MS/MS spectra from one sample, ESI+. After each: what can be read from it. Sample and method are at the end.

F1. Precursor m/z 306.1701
{"peaks": [[306.170,999,"C17H24NO4+ (precursor)"],[288.160,97,"C17H22NO3+ (H2O lost)"],[288.126,30],[288.089,22],[274.144,113,"C16H20NO3+ (CH4O lost)"],[260.165,32,"C16H22NO2+ (CH2O2 lost)"],[256.133,37,"C16H18NO2+ (CH6O2 lost)"],[253.106,15],[228.138,36,"C15H18NO+ (C2H6O3 lost)"],[228.102,16,"C14H14NO2+ (C3H10O2 lost)"],[167.107,16,"C10H15O2+ (C7H9NO2 lost)"],[163.075,16,"C10H11O2+ (C7H13NO2 lost)"],[158.081,39,"C7H12NO3+ (C10H12O lost)"],[149.096,15,"C10H13O+ (C7H11NO3 lost)"],[126.022,32],[117.070,18,"C9H9+ (C8H15NO4 lost)"],[107.085,22,"C8H11+ (C9H13NO4 lost)"],[96.081,51,"C6H10N+"]]}
Result: Likely formula C17H23NO4 ([M+H]+, ion C17H24NO4+). (p = 0.81). Observed at 3.5 min.
Chance of each structure for C17H23NO4 [M+H]+: COC1CC=C2CCN3CCCC4(O)COC(=O)C=C4C23C1: 0.09 | COC1CC=C2CCN3CCCC4(CO)OC(=O)C=C4C23C1: 0.03 | none of these: 0.88

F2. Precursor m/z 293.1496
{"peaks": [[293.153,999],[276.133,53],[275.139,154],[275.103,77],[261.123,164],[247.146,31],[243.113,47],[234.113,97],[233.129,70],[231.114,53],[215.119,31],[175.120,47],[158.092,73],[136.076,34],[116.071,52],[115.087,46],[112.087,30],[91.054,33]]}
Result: Unknown. Observed at 3.1 min.

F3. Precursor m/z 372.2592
{"peaks": [[372.259,90,"C16H38NO8+ (precursor)"],[337.128,40],[327.201,830,"C14H31O8+ (C2H7N lost)"],[283.175,60,"C12H27O7+ (C4H11NO lost)"],[239.149,63,"C10H23O6+ (C6H15NO2 lost)"],[221.138,44],[177.112,276,"C8H17O4+ (C8H21NO4 lost)"],[133.086,948,"C6H13O3+"],[89.060,999,"C4H9O2+"],[87.044,32]]}
Result: Likely formula C16H34O8 ([M+NH4]+, ion C16H38NO8+). (p = 0.96). Observed at 3.3 min.
Chance of each structure for C16H34O8 [M+NH4]+: CCOCCOCCOCCOCCOCCOCCOCCO: 0.20 | none of these: 0.80

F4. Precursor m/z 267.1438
{"peaks": [[250.107,60],[249.160,41],[249.124,72],[222.112,35],[133.086,110,"C6H13O3+ (C5H10O4 lost)"],[132.054,53],[131.054,40],[130.050,53],[117.055,999,"C5H9O3+ (C6H14O4 lost)"],[89.060,219,"C4H9O2+ (C7H14O5 lost)"],[87.044,36]]}
Result: Likely formula C11H22O7 ([M+H]+, ion C11H23O7+). (p = 0.98). Observed at 3.4 min.
Chance of each structure for C11H22O7 [M+H]+: COC(=O)COCCOCCOCCOCCO: 0.22 | none of these: 0.78

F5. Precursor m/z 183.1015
{"peaks": [[183.101,618,"C10H15O3+ (precursor)"],[165.091,973,"C10H13O2+ (H2O lost)"],[155.106,278,"C9H15O2+ (CO lost)"],[147.080,327,"C10H11O+ (2 H2O lost)"],[137.096,751,"C9H13O+ (CH2O2 lost)"],[125.060,999,"C7H9O2+ (C3H6O lost)"],[123.080,845,"C8H11O+ (C2H4O2 lost)"],[123.044,347,"C7H7O2+ (C3H8O lost)"],[119.085,339,"C9H11+ (CH2O2 + H2O lost)"],[113.964,452],[109.101,284,"C8H13+ (C2H2O3 lost)"],[109.065,312,"C7H9O+ (C3H6O2 lost)"],[99.044,845,"C5H7O2+ (C5H8O lost)"],[97.065,519,"C6H9O+ (C4H6O2 lost)"],[95.085,496,"C7H11+ (C3H4O3 lost)"],[95.049,320,"C6H7O+ (C4H8O2 lost)"],[93.070,472,"C7H9+ (C3H6O3 lost)"],[81.070,280,"C6H9+ (C4H6O3 lost)"]]}
Result: The ion is C10H15O3+. (p = 1.00). Observed at 3.2 min.

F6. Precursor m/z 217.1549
{"peaks": [[217.156,206,"C10H21N2O3+ (precursor)"],[200.128,860,"C10H18NO3+ (NH3 lost)"],[199.086,54],[171.149,201,"C9H19N2O+ (CH2O2 lost)"],[130.050,164,"C5H8NO3+ (C5H13N lost)"],[88.112,999,"C5H14N+ (C5H7NO3 lost)"],[84.044,304,"C4H6NO+ (C6H15NO2 lost)"]]}
Result: Level 3: related to the [M+H]+ ion of Theanine, CCNC(=O)CCC(N)C(=O)O, with +C3H6 (+42.0470 Da). Formula C10H20N2O3, [M+H]+. The scaffold is a hypothesis. Observed at 3.1 min.

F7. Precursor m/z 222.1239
{"peaks": [[222.122,901,"C11H16N3O2+ (precursor)"],[205.097,47,"C11H13N2O2+ (NH3 lost)"],[204.138,90],[204.101,236],[176.118,145,"C10H14N3+ (CH2O2 lost)"],[176.106,41],[166.086,493,"C9H12NO2+ (C2H4N2 lost)"],[162.055,42,"C9H8NO2+ (C2H8N2 lost)"],[161.096,35],[159.092,111,"C10H11N2+ (CH5NO2 lost)"],[149.060,44,"C9H9O2+ (C2H7N3 lost)"],[131.049,68,"C9H7O+ (C2H9N3O lost)"],[120.081,999,"C8H10N+ (C3H6N2O2 lost)"],[103.054,37]]}
Result: The ion is C11H16N3O2+. (p = 1.00). Observed at 3.3 min.

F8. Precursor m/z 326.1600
{"peaks": [[326.160,999,"C16H24NO6+ (precursor)"],[309.140,61],[308.186,42],[308.150,111,"C16H22NO5+ (H2O lost)"],[308.114,90],[291.124,40],[280.154,947,"C15H22NO4+ (CH2O2 lost)"],[262.144,54,"C15H20NO3+ (CH2O2 + H2O lost)"],[262.108,45],[234.149,80,"C14H20NO2+ (C2H4O4 lost)"],[216.138,70,"C14H18NO+ (C2H6O5 lost)"],[186.076,58,"C8H12NO4+ (C8H12O2 lost)"],[166.086,45,"C9H12NO2+ (C7H12O4 lost)"],[140.071,108,"C7H10NO2+ (C9H14O4 lost)"],[126.055,61,"C6H8NO2+"],[95.086,123,"C7H11+"],[94.065,99,"C6H8N+"],[88.039,220,"C3H6NO2+"]]}
Result: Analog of 3-Pyrrolidineacetic acid, 2-carboxy-4-[(1Z,3E,5R)-5-carboxy-1-methyl-1,3-hexadien-1-yl]-, (2S,3S,4S)- (CC(=CC=CC(C)C(=O)O)C1CNC(C(=O)O)C1CC(=O)O); mass difference +14.0157, +CH2. Ion C16H24NO6+, neutral C16H23NO6. Treat the relationship as a lead only. Observed at 3.5 min.

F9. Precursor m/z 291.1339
{"peaks": [[291.134,999,"C15H19N2O4+ (precursor)"],[274.107,90,"C15H16NO4+ (NH3 lost)"],[273.160,49],[273.123,150,"C15H17N2O3+ (H2O lost)"],[273.087,50],[259.108,38,"C14H15N2O3+ (CH4O lost)"],[255.111,26],[247.109,30],[246.112,78,"C14H16NO3+ (CH3NO lost)"],[245.128,72,"C14H17N2O2+ (CH2O2 lost)"],[245.092,69,"C13H13N2O3+ (C2H6O lost)"],[231.116,41],[230.118,44,"C14H16NO2+ (CH3NO2 lost)"],[229.134,32,"C14H17N2O+ (CH2O3 lost)"],[228.102,26,"C14H14NO2+ (CH5NO2 lost)"],[188.070,60,"C11H10NO2+ (C4H9NO2 lost)"],[146.060,27,"C9H8NO+ (C6H11NO3 lost)"],[121.065,37,"C8H9O+ (C7H10N2O3 lost)"]]}
Result: The ion is C15H19N2O4+. (p = 0.99). Observed at 3.3 min.

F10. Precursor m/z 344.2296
{"peaks": [[344.229,814,"C15H30N5O4+ (precursor)"],[327.108,58],[326.160,55],[309.133,56],[309.097,90],[291.123,46],[291.086,47],[281.102,54],[263.091,47],[246.131,56],[244.213,999,"C11H26N5O+ (C4H4O3 lost)"],[227.187,77,"C11H23N4O+ (C4H7NO3 lost)"],[186.112,323,"C9H16NO3+ (C6H14N4O lost)"],[156.113,145,"C7H14N3O+ (C8H16N2O3 lost)"],[130.159,79,"C8H20N+"],[116.071,84,"C5H10NO2+"],[114.103,441,"C5H12N3+"],[86.096,322,"C5H12N+"]]}
Result: Likely formula C15H29N5O4 ([M+H]+, ion C15H30N5O4+). (p = 0.97). Observed at 3.1 min.
Chance of each structure for C15H29N5O4 [M+H]+: CC(C)CC(NC(=O)CCC(=O)O)C(=O)NCCCCN=C(N)N: 0.10 | none of these: 0.90

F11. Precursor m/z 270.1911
{"peaks": [[253.165,654,"C11H25O6+ (NH3 lost)"],[210.149,32],[209.138,36],[177.112,92,"C8H17O4+ (C3H11NO2 lost)"],[147.101,301,"C7H15O3+ (C4H13NO3 lost)"],[133.086,458,"C6H13O3+ (C5H15NO3 lost)"],[103.075,999,"C5H11O2+ (C6H17NO4 lost)"],[89.060,664,"C4H9O2+ (C7H19NO4 lost)"]]}
Result: C11H24O6, seen as [M+NH4]+; assigned to 2,5,8,11,14-Pentaoxahexadecan-16-ol, COCCOCCOCCOCCOCCO. Class: Organooxygen compounds. (p = 0.95). Observed at 3.3 min.
Chance of each structure for C11H24O6 [M+NH4]+: 2,5,8,11,14-Pentaoxahexadecan-16-ol, COCCOCCOCCOCCOCCO: 0.95 | none of these: 0.05

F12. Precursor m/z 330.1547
{"peaks": [[313.129,206,"C15H21O7+ (NH3 lost)"],[295.118,326,"C15H19O6+ (H2O + NH3 lost)"],[295.081,118],[277.107,226,"C15H17O5+ (2 H2O + NH3 lost)"],[267.123,125,"C14H19O5+ (CH5NO2 lost)"],[249.112,153,"C14H17O4+ (CH7NO3 lost)"],[231.101,94,"C14H15O3+ (CH9NO4 lost)"],[214.970,252],[164.055,999,"C5H10NO5+ (C10H14O2 lost)"],[146.045,245,"C5H8NO4+ (C10H16O3 lost)"],[121.101,414,"C9H13+"],[121.084,122],[120.081,172,"C8H10N+"],[118.050,116,"C4H8NO3+"],[111.080,99,"C7H11O+"],[100.039,424,"C4H6NO2+"],[93.070,576,"C7H9+"],[75.044,104,"C3H7O2+"]]}
Result: The ion is C15H24NO7+. (p = 1.00). Observed at 3.5 min.

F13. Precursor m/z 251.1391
{"peaks": [[234.117,470],[234.091,36],[205.134,89,"C12H17N2O+ (CH2O2 lost)"],[130.050,70,"C5H8NO3+ (C8H11N lost)"],[122.096,606,"C8H12N+ (C5H7NO3 lost)"],[120.081,134,"C8H10N+ (C5H9NO3 lost)"],[105.070,999,"C8H9+ (C5H10N2O3 lost)"],[84.044,190,"C4H6NO+ (C9H13NO2 lost)"]]}
Result: Likely formula C13H18N2O3 ([M+H]+, ion C13H19N2O3+). Class: Carboxylic acids and derivatives. (p = 0.99). Observed at 3.5 min.
Chance of each structure for C13H18N2O3 [M+H]+: 2-amino-5-oxo-5-(2-phenylethylamino)pentanoic acid, NC(CCC(=O)NCCc1ccccc1)C(=O)O (in silico): 0.23 | none of these: 0.77

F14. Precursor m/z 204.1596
{"peaks": [[204.159,999,"C10H22NO3+ (precursor)"],[186.149,348,"C10H20NO2+ (H2O lost)"],[173.117,150,"C9H17O3+ (CH5N lost)"],[169.122,67,"C10H17O2+ (H2O + NH3 lost)"],[162.055,61],[155.107,147,"C9H15O2+ (CH7NO lost)"],[154.123,224,"C9H16NO+ (CH6O2 lost)"],[137.096,528,"C9H13O+ (CH9NO2 lost)"],[136.062,98],[127.075,245,"C7H11O2+ (C3H11NO lost)"],[119.085,163,"C9H11+ (CH11NO3 lost)"],[109.101,511,"C8H13+ (C2H9NO3 lost)"],[109.065,144,"C7H9O+ (C3H13NO2 lost)"],[99.044,234,"C5H7O2+ (C5H15NO lost)"],[95.086,260,"C7H11+ (C3H11NO3 lost)"],[93.070,88,"C7H9+ (C3H13NO3 lost)"],[85.065,84,"C5H9O+ (C5H13NO2 lost)"],[81.070,115,"C6H9+ (C4H13NO3 lost)"]]}
Result: The ion is C10H22NO3+. (p = 1.00). Observed at 3.5 min.

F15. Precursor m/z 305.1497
{"peaks": [[305.150,999,"C16H21N2O4+ (precursor)"],[287.138,125,"C16H19N2O3+ (H2O lost)"],[287.102,75],[273.123,253,"C15H17N2O3+ (CH4O lost)"],[270.105,52],[261.159,26,"C15H21N2O2+ (CO2 lost)"],[260.128,18,"C15H18NO3+ (CH3NO lost)"],[259.147,35],[259.106,34],[252.095,36],[245.130,43],[245.092,19,"C13H13N2O3+ (C3H8O lost)"],[231.116,24],[229.134,45,"C14H17N2O+ (C2H4O3 lost)"],[119.086,19,"C9H11+ (C7H10N2O4 lost)"],[109.065,17,"C7H9O+ (C9H12N2O3 lost)"],[93.070,17,"C7H9+"],[83.049,17,"C5H7O+"]]}
Result: The ion is C16H21N2O4+. (p = 0.99). Observed at 3.4 min.

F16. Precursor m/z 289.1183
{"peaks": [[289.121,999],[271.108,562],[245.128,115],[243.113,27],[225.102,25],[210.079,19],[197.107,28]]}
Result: Not annotated. Observed at 3.4 min.

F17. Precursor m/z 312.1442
{"peaks": [[312.144,999,"C15H22NO6+ (precursor)"],[294.133,97,"C15H20NO5+ (H2O lost)"],[266.139,907,"C14H20NO4+ (CH2O2 lost)"],[248.128,256,"C14H18NO3+ (CH2O2 + H2O lost)"],[230.117,69,"C14H16NO2+ (CH6O4 lost)"],[220.133,196,"C13H18NO2+ (C2H4O4 lost)"],[203.106,104,"C13H15O2+ (C2H7NO4 lost)"],[202.122,119,"C13H16NO+ (C2H6O5 lost)"],[193.122,214,"C12H17O2+ (C3H5NO4 lost)"],[191.106,87,"C12H15O2+ (C3H7NO4 lost)"],[175.112,114,"C12H15O+ (C3H7NO5 lost)"],[161.096,235,"C11H13O+ (C4H9NO5 lost)"],[152.071,88,"C8H10NO2+ (C7H12O4 lost)"],[133.101,104,"C10H13+ (C5H9NO6 lost)"],[126.055,97,"C6H8NO2+ (C9H14O4 lost)"],[95.085,160,"C7H11+"],[88.039,102,"C3H6NO2+"],[80.050,107,"C5H6N+"]]}
Result: [M+H]+ of 3-Pyrrolidineacetic acid, 2-carboxy-4-[(1Z,3E,5R)-5-carboxy-1-methyl-1,3-hexadien-1-yl]-, (2S,3S,4S)- (C15H21NO6); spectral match. C1(C(=O)O)NCC(C(C)=CC=CC(C)C(=O)O)C1CC(=O)O. Observed at 3.4 min.

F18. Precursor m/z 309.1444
{"peaks": [[309.144,999,"C15H21N2O5+ (precursor)"],[292.117,345,"C15H18NO5+ (NH3 lost)"],[291.170,78],[291.133,486,"C15H19N2O4+ (H2O lost)"],[291.096,175],[277.118,142,"C14H17N2O4+ (CH4O lost)"],[274.108,55,"C15H16NO4+ (H2O + NH3 lost)"],[273.118,56],[273.086,83],[264.123,211,"C14H18NO4+ (CH3NO lost)"],[263.138,131],[255.077,73],[249.126,84],[246.112,96,"C14H16NO3+ (CH5NO2 lost)"],[245.119,64],[203.105,67],[164.070,76,"C9H10NO2+ (C6H11NO3 lost)"],[124.076,103,"C7H10NO+ (C8H11NO4 lost)"]]}
Result: The ion is C15H21N2O5+. (p = 0.99). Observed at 3.5 min.

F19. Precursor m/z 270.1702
{"peaks": [[270.171,682,"C14H24NO4+ (precursor)"],[253.108,53],[252.195,54],[252.159,58,"C14H22NO3+ (H2O lost)"],[252.123,106],[252.085,58],[235.096,45],[224.164,58,"C13H22NO2+ (CH2O2 lost)"],[210.149,583,"C12H20NO2+ (C2H4O2 lost)"],[202.107,999,"C9H16NO4+ (C5H8 lost)"],[166.086,76,"C9H12NO2+ (C5H12O2 lost)"],[138.091,147,"C8H12NO+ (C6H12O3 lost)"],[116.071,52,"C5H10NO2+ (C9H14O2 lost)"],[104.071,53,"C4H10NO2+ (C10H14O2 lost)"],[99.044,116,"C5H7O2+ (C9H17NO2 lost)"],[98.060,44,"C5H8NO+ (C9H16O3 lost)"],[87.044,191,"C4H7O2+ (C10H17NO2 lost)"],[86.060,247,"C4H8NO+ (C10H16O3 lost)"]]}
Result: The ion is C14H24NO4+. (p = 0.99). Observed at 3.5 min.

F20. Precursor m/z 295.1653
{"peaks": [[295.166,999,"C15H23N2O4+ (precursor)"],[277.155,177,"C15H21N2O3+ (H2O lost)"],[277.118,91],[263.138,184,"C14H19N2O3+ (CH4O lost)"],[249.161,35,"C14H21N2O2+ (CH2O2 lost)"],[249.122,32],[245.129,300,"C14H17N2O2+ (CH6O2 lost)"],[234.113,34,"C13H16NO3+ (C2H7NO lost)"],[231.076,30],[227.118,99,"C14H15N2O+ (CH8O3 lost)"],[208.027,43],[170.118,210,"C9H16NO2+ (C6H7NO2 lost)"],[136.076,560,"C8H10NO+ (C7H13NO3 lost)"],[134.096,257,"C9H12N+ (C6H11NO4 lost)"],[124.076,137,"C7H10NO+ (C8H13NO3 lost)"],[119.049,36,"C8H7O+ (C7H16N2O3 lost)"],[91.054,32,"C7H7+"],[86.096,29,"C5H12N+"]]}
Result: Likely formula C15H22N2O4 ([M+H]+, ion C15H23N2O4+). (p = 0.74). Observed at 3.4 min.

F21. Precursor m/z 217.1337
{"peaks": [[217.134,999,"C13H17N2O+ (precursor)"],[202.110,438,"C12H14N2O+•"],[189.102,25,"C11H13N2O+ (C2H4 lost)"],[187.086,74,"C11H11N2O+ (C2H6 lost)"],[144.081,545,"C10H10N+ (C3H7NO lost)"],[139.039,23]]}
Result: Likely formula C13H16N2O ([M+H]+, ion C13H17N2O+). (p = 0.74). Observed at 3.4 min.

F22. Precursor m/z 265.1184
{"peaks": [[265.118,200,"C13H17N2O4+ (precursor)"],[248.093,39],[247.144,103],[247.107,64,"C13H15N2O3+ (H2O lost)"],[233.092,245],[219.116,32],[215.082,98],[166.086,139],[147.076,120,"C5H11N2O3+ (C8H6O lost)"],[146.060,52],[136.076,181,"C8H10NO+ (C5H7NO3 lost)"],[130.050,999,"C5H8NO3+ (C8H9NO lost)"],[129.066,141,"C5H9N2O2+ (C8H8O2 lost)"],[120.081,96],[101.071,36,"C4H9N2O+ (C9H8O3 lost)"],[91.054,156,"C7H7+ (C6H10N2O4 lost)"],[84.044,213,"C4H6NO+ (C9H11NO3 lost)"],[83.060,46,"C4H7N2+ (C9H10O4 lost)"]]}
Result: [M+H]+ of C13H16N2O4. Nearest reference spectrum Phenylacetylglutamine, N=C(O)CCC(N=C(O)Cc1ccccc1)C(=O)O; the fit is partial, so an isomer is as likely. Observed at 3.5 min.

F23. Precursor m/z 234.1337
{"peaks": [[216.102,34],[216.084,40],[199.096,841,"C10H15O4+ (H2O + NH3 lost)"],[181.086,77,"C10H13O3+ (2 H2O + NH3 lost)"],[171.101,87,"C9H15O3+ (CH5NO2 lost)"],[163.075,61,"C10H11O2+ (H9NO3 lost)"],[153.091,141,"C9H13O2+ (CH7NO3 lost)"],[141.054,999,"C7H9O3+ (C3H11NO2 lost)"],[125.096,135,"C8H13O+ (C2H7NO4 lost)"],[111.080,38],[109.065,275,"C7H9O+ (C3H11NO4 lost)"],[107.085,79,"C8H11+ (C2H9NO5 lost)"],[105.070,70,"C8H9+ (C2H11NO5 lost)"],[97.065,464,"C6H9O+ (C4H11NO4 lost)"],[83.086,478,"C6H11+ (C4H9NO5 lost)"]]}
Result: Likely formula C10H16O5 ([M+NH4]+, ion C10H20NO5+). (p = 0.99). Observed at 3.5 min.

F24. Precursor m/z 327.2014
{"peaks": [[327.201,99,"C14H31O8+ (precursor)"],[177.112,114,"C8H17O4+ (C6H14O4 lost)"],[133.086,569,"C6H13O3+ (C8H18O5 lost)"],[89.060,999,"C4H9O2+"]]}
Result: The ion is C14H31O8+. (p = 1.00). Observed at 3.3 min.

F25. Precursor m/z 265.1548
{"peaks": [[265.155,999,"C14H21N2O3+ (precursor)"],[248.091,30],[247.144,540,"C14H19N2O2+ (H2O lost)"],[247.109,68],[233.092,17],[229.136,31],[220.097,32,"C12H14NO3+ (C2H7N lost)"],[219.150,137,"C13H19N2O+ (CH2O2 lost)"],[219.114,19],[206.082,19],[205.100,18],[203.155,20],[176.107,17],[138.055,17],[136.076,17],[124.076,17],[120.081,27,"C8H10N+ (C6H11NO3 lost)"]]}
Result: The ion is C14H21N2O3+. (p = 1.00). Observed at 3.2 min.

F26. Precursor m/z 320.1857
{"peaks": [[320.186,999,"C18H26NO4+ (precursor)"],[303.135,16],[302.176,37,"C18H24NO3+ (H2O lost)"],[302.142,35],[302.107,19],[285.132,14],[285.096,19],[267.122,13],[239.092,16],[220.133,25,"C13H18NO2+ (C5H8O2 lost)"],[201.112,44,"C10H17O4+ (C8H9N lost)"],[176.144,19,"C12H18N+ (C6H8O4 lost)"],[173.093,16],[120.081,12,"C8H10N+"],[116.071,13,"C5H10NO2+"],[109.065,13,"C7H9O+"],[95.049,13,"C6H7O+"],[88.076,14,"C4H10NO+"]]}
Result: The ion is C18H26NO4+. (p = 0.94). Observed at 3.4 min.

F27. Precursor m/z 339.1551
{"peaks": [[339.156,999,"C16H23N2O6+ (precursor)"],[322.128,211,"C16H20NO6+ (NH3 lost)"],[321.144,396,"C16H21N2O5+ (H2O lost)"],[321.105,165],[307.129,241,"C15H19N2O5+ (CH4O lost)"],[304.118,136,"C16H18NO5+ (H2O + NH3 lost)"],[303.130,124],[303.092,92],[293.148,105],[293.104,81],[289.118,85,"C15H17N2O4+ (CH6O2 lost)"],[276.123,83,"C15H18NO4+ (CH5NO2 lost)"],[275.131,116],[275.096,94],[257.117,85],[215.106,92,"C14H15O2+ (C2H8N2O4 lost)"],[176.092,86,"C7H14NO4+ (C9H9NO2 lost)"],[136.076,130,"C8H10NO+"]]}
Result: The ion is C16H23N2O6+. (p = 0.94). Observed at 3.4 min.
Chance of each structure for C16H22N2O6 [M+H]+: Pyriferine b, C=C1CCC(OC)C(=O)C1=C(O)C1(C)NC(=O)CCC(N)C(=O)O1: 0.13 | none of these: 0.87

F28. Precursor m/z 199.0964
{"peaks": [[181.086,99,"C10H13O3+ (H2O lost)"],[181.042,85],[163.075,286,"C10H11O2+ (2 H2O lost)"],[153.091,108,"C9H13O2+ (CH2O2 lost)"],[141.054,336,"C7H9O3+ (C3H6O lost)"],[139.075,65,"C8H11O2+ (C2H4O2 lost)"],[135.080,152,"C9H11O+ (CH2O2 + H2O lost)"],[125.096,119,"C8H13O+ (C2H2O3 lost)"],[125.002,37],[121.065,35],[111.080,143,"C7H11O+ (C3H4O3 lost)"],[109.065,424,"C7H9O+ (C3H6O3 lost)"],[107.085,175,"C8H11+ (C2H4O4 lost)"],[97.065,999,"C6H9O+ (C4H6O3 lost)"],[95.049,57,"C6H7O+ (C4H8O3 lost)"],[93.070,84,"C7H9+ (C3H6O4 lost)"],[83.086,373,"C6H11+ (C4H4O4 lost)"],[79.054,73,"C6H7+ (C4H8O4 lost)"]]}
Result: The ion is C10H15O4+. (p = 1.00). Observed at 3.5 min.

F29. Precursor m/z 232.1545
{"peaks": [[232.152,225,"C11H22NO4+ (precursor)"],[197.081,51],[187.123,47],[179.107,41,"C11H15O2+ (2 H2O + NH3 lost)"],[160.133,256,"C8H18NO2+ (C3H4O2 lost)"],[155.070,30],[141.091,42,"C8H13O2+ (C3H9NO2 lost)"],[137.060,36],[114.128,999,"C7H16N+ (C4H6O4 lost)"]]}
Result: The ion is C11H22NO4+. (p = 0.99). Observed at 3.1 min.

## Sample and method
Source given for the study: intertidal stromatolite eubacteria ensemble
Acquired on: Q Exactive
Study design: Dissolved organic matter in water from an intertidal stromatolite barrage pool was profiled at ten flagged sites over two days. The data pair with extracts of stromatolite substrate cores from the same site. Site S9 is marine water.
Extract: methanol (100%)
Site: S9
Material: pool water (dissolved organic matter)
Setting: marine water
Method: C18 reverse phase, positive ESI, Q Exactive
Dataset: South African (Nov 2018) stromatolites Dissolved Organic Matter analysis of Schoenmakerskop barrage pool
